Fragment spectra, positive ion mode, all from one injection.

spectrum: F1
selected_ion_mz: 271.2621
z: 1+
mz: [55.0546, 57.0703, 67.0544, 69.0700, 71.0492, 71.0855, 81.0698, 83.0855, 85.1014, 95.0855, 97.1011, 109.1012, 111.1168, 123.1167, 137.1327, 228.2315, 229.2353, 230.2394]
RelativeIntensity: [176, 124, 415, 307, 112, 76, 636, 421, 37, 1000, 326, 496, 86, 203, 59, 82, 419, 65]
label: ["C4H7+", "C4H9+", "C5H7+", "C5H9+", "C4H7O+", "C5H11+", "C6H9+ (C11H26O2 lost)", "C6H11+ (C11H24O2 lost)", null, "C7H11+ (C10H24O2 lost)", "C7H13+ (C10H22O2 lost)", "C8H13+ (C9H22O2 lost)", "C8H15+ (C9H20O2 lost)", "C9H15+ (C8H20O2 lost)", "C10H17+ (C7H18O2 lost)", null, null, null]
Call: Likely formula C17H34O2 ([M+H]+, ion C17H35O2+). Likely class: Fatty Acyls. Retention time: 7.6 min.

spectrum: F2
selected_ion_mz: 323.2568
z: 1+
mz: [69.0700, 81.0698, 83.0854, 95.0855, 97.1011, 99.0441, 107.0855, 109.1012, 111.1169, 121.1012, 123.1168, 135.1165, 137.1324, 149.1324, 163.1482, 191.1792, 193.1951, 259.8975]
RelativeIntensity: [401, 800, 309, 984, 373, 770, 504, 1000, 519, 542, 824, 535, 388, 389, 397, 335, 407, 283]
label: [null, "C6H9+", "C6H11+", "C7H11+", "C7H13+", "C5H7O2+", "C8H11+", "C8H13+", "C8H15+", "C9H13+", "C9H15+", "C10H15+ (C10H20O3 lost)", "C10H17+ (C10H18O3 lost)", "C11H17+ (C9H18O3 lost)", "C12H19+ (C8H16O3 lost)", "C14H23+ (C6H12O3 lost)", null, null]
Call: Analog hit: FA 20:4 | [M+H]+ | delta +18.0106 | +H2O. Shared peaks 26, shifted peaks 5. That gives C20H35O3+. The link is tentative. Retention time: 7.6 min.

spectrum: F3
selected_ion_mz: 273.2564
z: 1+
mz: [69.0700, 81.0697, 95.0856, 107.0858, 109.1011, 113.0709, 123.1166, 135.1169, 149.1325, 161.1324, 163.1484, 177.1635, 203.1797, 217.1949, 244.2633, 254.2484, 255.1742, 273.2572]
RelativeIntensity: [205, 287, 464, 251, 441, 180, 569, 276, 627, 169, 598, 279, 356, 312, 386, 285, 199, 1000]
label: ["C5H9+", "C6H9+ (C14H24 lost)", "C7H11+ (C13H22 lost)", "C8H11+ (C12H22 lost)", "C8H13+ (C12H20 lost)", null, "C9H15+ (C11H18 lost)", "C10H15+ (C10H18 lost)", "C11H17+ (C9H16 lost)", "C12H17+ (C8H16 lost)", "C12H19+ (C8H14 lost)", "C13H21+ (C7H12 lost)", "C15H23+ (C5H10 lost)", "C16H25+ (C4H8 lost)", null, null, null, "precursor"]
Call: Composition C20H33+; not identified further. Retention time: 7.7 min.

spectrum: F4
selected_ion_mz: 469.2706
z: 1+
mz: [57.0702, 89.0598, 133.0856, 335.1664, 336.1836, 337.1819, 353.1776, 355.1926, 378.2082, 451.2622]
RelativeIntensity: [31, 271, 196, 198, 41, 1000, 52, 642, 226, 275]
label: [null, null, null, "C19H27O3S+ (C5H14N2O2 lost)", "C15H30NO5S+ (C9H11N lost)", "C19H29O3S+ (C5H12N2O2 lost)", "C19H29O4S+ (C5H12N2O lost)", "C19H31O4S+ (C5H10N2O lost)", "C21H32NO3S+ (C3H9NO2 lost)", "C24H39N2O4S+ (H2O lost)"]
Call: Ion C24H41N2O5S+; neutral C24H40N2O5S, RDBE 6; structure open. Retention time: 7.7 min.

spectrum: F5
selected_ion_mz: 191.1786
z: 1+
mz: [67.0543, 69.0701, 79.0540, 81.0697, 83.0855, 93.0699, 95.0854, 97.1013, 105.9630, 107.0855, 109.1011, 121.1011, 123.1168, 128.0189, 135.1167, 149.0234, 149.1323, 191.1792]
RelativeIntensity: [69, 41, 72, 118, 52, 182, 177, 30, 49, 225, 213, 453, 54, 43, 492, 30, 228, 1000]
label: ["C5H7+ (C9H16 lost)", "C5H9+ (C9H14 lost)", "C6H7+ (C8H16 lost)", "C6H9+ (C8H14 lost)", "C6H11+ (C8H12 lost)", "C7H9+ (C7H14 lost)", "C7H11+ (C7H12 lost)", "C7H13+ (C7H10 lost)", null, "C8H11+ (C6H12 lost)", "C8H13+ (C6H10 lost)", "C9H13+ (C5H10 lost)", "C9H15+ (C5H8 lost)", null, "C10H15+ (C4H8 lost)", null, "C11H17+ (C3H6 lost)", "precursor"]
Call: Composition C14H23+; not identified further. Retention time: 7.7 min.

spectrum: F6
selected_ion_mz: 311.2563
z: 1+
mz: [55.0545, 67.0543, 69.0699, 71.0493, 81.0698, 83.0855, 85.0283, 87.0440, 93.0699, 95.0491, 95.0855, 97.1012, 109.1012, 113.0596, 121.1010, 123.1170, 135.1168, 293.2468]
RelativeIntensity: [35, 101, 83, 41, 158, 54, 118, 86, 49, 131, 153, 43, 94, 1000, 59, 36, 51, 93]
label: [null, "C5H7+", "C5H9+", "C4H7O+", "C6H9+", "C6H11+", "C4H5O2+", "C4H7O2+", "C7H9+", "C6H7O+", "C7H11+", "C7H13+", "C8H13+", "C6H9O2+ (C13H26O lost)", "C9H13+ (C10H22O3 lost)", null, "C10H15+ (C9H20O3 lost)", "C19H33O2+ (H2O lost)"]
Call: Composition C19H35O3+; not identified further. Retention time: 7.8 min.

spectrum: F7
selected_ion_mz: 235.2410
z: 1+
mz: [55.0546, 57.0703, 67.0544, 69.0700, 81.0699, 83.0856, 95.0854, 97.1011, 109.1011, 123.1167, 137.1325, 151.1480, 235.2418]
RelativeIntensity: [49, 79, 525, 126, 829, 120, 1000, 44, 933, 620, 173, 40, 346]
label: ["C4H7+ (C13H24 lost)", "C4H9+ (C13H22 lost)", "C5H7+ (C12H24 lost)", "C5H9+ (C12H22 lost)", "C6H9+ (C11H22 lost)", "C6H11+ (C11H20 lost)", "C7H11+ (C10H20 lost)", "C7H13+ (C10H18 lost)", "C8H13+ (C9H18 lost)", "C9H15+ (C8H16 lost)", "C10H17+ (C7H14 lost)", null, "precursor"]
Call: Composition C17H31+; not identified further. Retention time: 7.9 min.
Ranked candidates: 0.14 heptadeca-8,10-dien-7-ol, CCCCCCC=CC=CC(O)CCCCCC as [M+H-H2O]+; 0.14 heptadeca-9,11-dien-8-ol, CCCCCC=CC=CC(O)CCCCCCC as [M+H-H2O]+; 0.13 heptadeca-7,9-dien-6-ol, CCCCCCCC=CC=CC(O)CCCCC as [M+H-H2O]+; 0.08 3Z,6Z,9Z-Heptadecatriene, CCC=CCC=CCC=CCCCCCCC as [M+H]+; 0.51 other

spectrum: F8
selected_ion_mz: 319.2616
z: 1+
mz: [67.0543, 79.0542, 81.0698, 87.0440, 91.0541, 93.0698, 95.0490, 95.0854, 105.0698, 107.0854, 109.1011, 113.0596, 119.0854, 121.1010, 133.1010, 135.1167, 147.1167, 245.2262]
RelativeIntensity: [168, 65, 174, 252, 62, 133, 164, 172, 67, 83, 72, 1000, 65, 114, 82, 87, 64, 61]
label: ["C5H7+", "C6H7+", "C6H9+", "C4H7O2+", "C7H7+", "C7H9+", "C6H7O+", "C7H11+", "C8H9+", "C8H11+", "C8H13+", "C6H9O2+", "C9H11+", "C9H13+ (C12H22O2 lost)", "C10H13+ (C11H22O2 lost)", "C10H15+ (C11H20O2 lost)", "C11H15+ (C10H20O2 lost)", "C18H29+ (C3H6O2 lost)"]
Call: Composition C21H35O2+; not identified further. Retention time: 7.9 min.

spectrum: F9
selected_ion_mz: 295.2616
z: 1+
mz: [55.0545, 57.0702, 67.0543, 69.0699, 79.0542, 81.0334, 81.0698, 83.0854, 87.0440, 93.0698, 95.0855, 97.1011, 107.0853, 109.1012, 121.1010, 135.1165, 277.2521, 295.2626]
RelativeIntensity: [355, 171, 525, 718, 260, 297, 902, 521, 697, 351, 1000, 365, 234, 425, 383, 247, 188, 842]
label: ["C4H7+", "C4H9+", "C5H7+", "C5H9+", "C6H7+", "C5H5O+", "C6H9+", "C6H11+", "C4H7O2+", "C7H9+", "C7H11+", "C7H13+ (C12H22O2 lost)", "C8H11+ (C11H24O2 lost)", "C8H13+ (C11H22O2 lost)", "C9H13+ (C10H22O2 lost)", "C10H15+ (C9H20O2 lost)", "C19H33O+ (H2O lost)", "precursor"]
Call: Composition C19H35O2+; not identified further. Retention time: 8.0 min.

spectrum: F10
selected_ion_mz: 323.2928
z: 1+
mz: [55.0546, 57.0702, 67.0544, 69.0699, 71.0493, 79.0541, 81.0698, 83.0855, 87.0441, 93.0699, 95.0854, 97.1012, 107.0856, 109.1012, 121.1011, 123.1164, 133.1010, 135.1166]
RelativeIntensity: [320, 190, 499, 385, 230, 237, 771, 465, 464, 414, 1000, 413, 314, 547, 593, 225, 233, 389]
label: ["C4H7+", "C4H9+", "C5H7+", "C5H9+", "C4H7O+", "C6H7+", "C6H9+", "C6H11+", "C4H7O2+", "C7H9+", "C7H11+", "C7H13+", "C8H11+", "C8H13+", "C9H13+", "C9H15+", "C10H13+ (C11H26O2 lost)", "C10H15+ (C11H24O2 lost)"]
Call: Composition C21H39O2+; not identified further. Likely class: Fatty Acyls. Retention time: 8.1 min.

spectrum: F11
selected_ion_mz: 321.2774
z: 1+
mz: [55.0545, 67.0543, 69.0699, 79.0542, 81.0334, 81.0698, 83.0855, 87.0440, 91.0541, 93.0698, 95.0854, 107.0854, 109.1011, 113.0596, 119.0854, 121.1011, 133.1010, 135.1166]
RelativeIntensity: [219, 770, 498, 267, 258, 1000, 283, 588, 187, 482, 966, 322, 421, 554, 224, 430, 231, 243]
label: ["C4H7+", "C5H7+", "C5H9+", "C6H7+", "C5H5O+", "C6H9+", "C6H11+", "C4H7O2+", "C7H7+", "C7H9+", "C7H11+", "C8H11+", "C8H13+", "C6H9O2+", "C9H11+", "C9H13+", "C10H13+ (C11H24O2 lost)", "C10H15+ (C11H22O2 lost)"]
Call: Composition C21H37O2+; not identified further. Retention time: 8.2 min.

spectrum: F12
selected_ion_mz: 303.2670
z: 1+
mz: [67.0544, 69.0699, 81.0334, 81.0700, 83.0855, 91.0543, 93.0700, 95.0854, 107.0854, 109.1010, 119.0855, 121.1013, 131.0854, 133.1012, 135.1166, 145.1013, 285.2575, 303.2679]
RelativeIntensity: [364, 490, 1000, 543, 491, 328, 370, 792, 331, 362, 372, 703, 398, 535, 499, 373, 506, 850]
label: ["C5H7+", "C5H9+", "C5H5O+", "C6H9+", "C6H11+", "C7H7+", "C7H9+", "C7H11+", "C8H11+ (C13H24O lost)", "C8H13+ (C13H22O lost)", "C9H11+ (C12H24O lost)", "C9H13+ (C12H22O lost)", "C10H11+ (C11H24O lost)", "C10H13+ (C11H22O lost)", "C10H15+ (C11H20O lost)", "C11H13+ (C10H22O lost)", "C21H33+ (H2O lost)", "precursor"]
Call: Composition C21H35O+; not identified further. Retention time: 8.2 min.
Ranked candidates for C21H34O [M+H]+: 0.11 2-[(8Z,11Z)-heptadeca-8,11-dienyl]furan, CCCCCC=CCC=CCCCCCCCc1ccco1; 0.89 other

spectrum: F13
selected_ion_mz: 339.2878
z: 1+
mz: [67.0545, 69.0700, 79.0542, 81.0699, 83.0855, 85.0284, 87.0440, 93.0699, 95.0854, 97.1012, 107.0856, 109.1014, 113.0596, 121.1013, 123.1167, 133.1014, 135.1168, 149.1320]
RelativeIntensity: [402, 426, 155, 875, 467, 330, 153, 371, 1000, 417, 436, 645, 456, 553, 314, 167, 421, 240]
label: ["C5H7+", "C5H9+", "C6H7+", "C6H9+", "C6H11+", "C4H5O2+", "C4H7O2+", "C7H9+", "C7H11+", "C7H13+", "C8H11+", "C8H13+", "C6H9O2+", "C9H13+", "C9H15+", "C10H13+", "C10H15+", "C11H17+ (C10H22O3 lost)"]
Call: Composition C21H39O3+; not identified further. Retention time: 8.2 min.

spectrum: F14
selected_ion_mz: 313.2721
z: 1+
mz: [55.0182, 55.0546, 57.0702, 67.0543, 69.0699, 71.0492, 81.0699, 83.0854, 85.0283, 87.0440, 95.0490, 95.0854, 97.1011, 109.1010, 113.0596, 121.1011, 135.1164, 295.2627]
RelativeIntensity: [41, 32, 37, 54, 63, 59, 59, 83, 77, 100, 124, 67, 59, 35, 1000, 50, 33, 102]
label: ["C3H3O+", null, null, "C5H7+", "C5H9+", "C4H7O+", "C6H9+", "C6H11+", "C4H5O2+", "C4H7O2+", "C6H7O+", "C7H11+", "C7H13+", null, "C6H9O2+", "C9H13+ (C10H24O3 lost)", null, "C19H35O2+ (H2O lost)"]
Call: Composition C19H37O3+; not identified further. Retention time: 8.3 min.

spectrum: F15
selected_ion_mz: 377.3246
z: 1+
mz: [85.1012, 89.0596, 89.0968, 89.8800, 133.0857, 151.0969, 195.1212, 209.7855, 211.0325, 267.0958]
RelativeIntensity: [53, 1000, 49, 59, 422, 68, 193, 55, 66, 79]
label: ["C6H13+", null, "C5H13O+", null, null, "C6H15O4+", null, null, null, null]
Call: Likely formula C21H44O5 ([M+H]+, ion C21H45O5+). Likely class: Organooxygen compounds. Retention time: 8.5 min.
Ranked candidates for C21H44O5 [M+H]+: 0.46 2-[2-[2-(2-tridecoxyethoxy)ethoxy]ethoxy]ethanol, CCCCCCCCCCCCCOCCOCCOCCOCCO; 0.03 2-[2-[2-[2-(11-methyldodecoxy)ethoxy]ethoxy]ethoxy]ethanol, CC(C)CCCCCCCCCCOCCOCCOCCOCCO; 0.51 other

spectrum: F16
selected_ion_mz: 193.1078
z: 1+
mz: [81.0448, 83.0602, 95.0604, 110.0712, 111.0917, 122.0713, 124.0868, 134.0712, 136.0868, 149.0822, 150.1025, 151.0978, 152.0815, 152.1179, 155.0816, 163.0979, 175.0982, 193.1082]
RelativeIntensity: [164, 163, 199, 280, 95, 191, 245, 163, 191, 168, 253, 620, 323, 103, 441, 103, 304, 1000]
label: ["C4H5N2+ (C5H8N2O lost)", "C4H7N2+ (C5H6N2O lost)", "C5H7N2+ (C4H6N2O lost)", "C5H8N3+ (C4H5NO lost)", "C6H11N2+ (C3H2N2O lost)", "C6H8N3+ (C3H5NO lost)", "C6H10N3+ (C3H3NO lost)", "C7H8N3+ (C2H5NO lost)", "C7H10N3+ (C2H3NO lost)", "C7H9N4+ (C2H4O lost)", "C8H12N3+ (HNCO lost)", "C7H11N4+ (C2H2O lost)", "C7H10N3O+ (C2H3N lost)", null, null, "C8H11N4+ (CH2O lost)", "C9H11N4+ (H2O lost)", "precursor"]
Call: Composition C9H13N4O+; not identified further. Retention time: 8.6 min.

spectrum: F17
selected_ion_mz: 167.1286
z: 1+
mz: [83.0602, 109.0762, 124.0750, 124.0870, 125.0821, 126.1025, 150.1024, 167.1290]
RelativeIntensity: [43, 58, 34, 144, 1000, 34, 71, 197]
label: ["C4H7N2+ (C4H8N2 lost)", "C6H9N2+ (C2H6N2 lost)", null, "C6H10N3+ (C2H5N lost)", "C5H9N4+ (C3H6 lost)", null, "C8H12N3+ (NH3 lost)", "precursor"]
Call: Composition C8H15N4+; not identified further. Retention time: 8.7 min.

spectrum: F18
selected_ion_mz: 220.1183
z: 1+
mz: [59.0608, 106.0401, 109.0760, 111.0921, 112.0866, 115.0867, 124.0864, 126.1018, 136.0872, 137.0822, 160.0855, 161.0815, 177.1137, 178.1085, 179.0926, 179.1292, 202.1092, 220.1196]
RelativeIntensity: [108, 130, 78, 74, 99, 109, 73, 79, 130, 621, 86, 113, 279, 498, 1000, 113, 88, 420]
label: ["C2H7N2+ (C8H7N3O lost)", "C5H4N3+ (C5H10N2O lost)", "C6H9N2+ (C4H5N3O lost)", "C6H11N2+ (C4H3N3O lost)", "C5H10N3+ (C5H4N2O lost)", "C5H11N2O+ (C5H3N3 lost)", "C6H10N3+ (C4H4N2O lost)", "C6H12N3+ (C4H2N2O lost)", "C7H10N3+ (C3H4N2O lost)", "C6H9N4+ (C4H5NO lost)", null, "C8H9N4+ (C2H5NO lost)", null, "C8H12N5+ (C2H2O lost)", "C8H11N4O+ (C2H3N lost)", null, "C10H12N5+ (H2O lost)", "precursor"]
Call: Best ion formula, uncertain: C10H14N5O+. Retention time: 8.9 min.

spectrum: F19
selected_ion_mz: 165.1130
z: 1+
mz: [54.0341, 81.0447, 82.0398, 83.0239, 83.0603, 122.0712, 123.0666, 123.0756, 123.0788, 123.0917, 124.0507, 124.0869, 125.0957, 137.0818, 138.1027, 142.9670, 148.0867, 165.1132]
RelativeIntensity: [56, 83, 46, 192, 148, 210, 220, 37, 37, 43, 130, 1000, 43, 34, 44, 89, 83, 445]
label: ["C3H4N+ (C5H9N3 lost)", "C4H5N2+ (C4H8N2 lost)", "C3H4N3+ (C5H9N lost)", null, "C4H7N2+ (C4H6N2 lost)", "C6H8N3+ (C2H5N lost)", "C5H7N4+ (C3H6 lost)", null, null, "C7H11N2+ (CH2N2 lost)", null, "C6H10N3+ (C2H3N lost)", null, null, "C7H12N3+ (HCN lost)", null, "C8H10N3+ (NH3 lost)", "precursor"]
Call: Composition C8H13N4+; not identified further. Retention time: 9.0 min.

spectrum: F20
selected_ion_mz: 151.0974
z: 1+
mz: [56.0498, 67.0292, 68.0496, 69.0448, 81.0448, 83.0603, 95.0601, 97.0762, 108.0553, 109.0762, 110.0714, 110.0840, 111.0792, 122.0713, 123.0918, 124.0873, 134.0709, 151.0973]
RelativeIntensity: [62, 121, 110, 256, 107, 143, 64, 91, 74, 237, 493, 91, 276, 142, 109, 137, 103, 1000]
label: ["C3H6N+ (C4H5N3 lost)", "C3H3N2+ (C4H8N2 lost)", "C4H6N+ (C3H5N3 lost)", "C3H5N2+ (C4H6N2 lost)", "C4H5N2+ (C3H6N2 lost)", "C4H7N2+ (C3H4N2 lost)", "C5H7N2+ (C2H4N2 lost)", "C5H9N2+ (C2H2N2 lost)", "C5H6N3+ (C2H5N lost)", "C6H9N2+ (CH2N2 lost)", "C5H8N3+ (C2H3N lost)", null, null, "C6H8N3+ (CH3N lost)", null, "C6H10N3+ (HCN lost)", "C7H8N3+ (NH3 lost)", "precursor"]
Call: Composition C7H11N4+; not identified further. Retention time: 9.1 min.

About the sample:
Organism: Mandrillus sphinx
Mass spectrometer: Q Exactive
Method: LC-MS/MS, Q Exactive, DDA
Material: feces
Extract: 50% methanol
Dataset: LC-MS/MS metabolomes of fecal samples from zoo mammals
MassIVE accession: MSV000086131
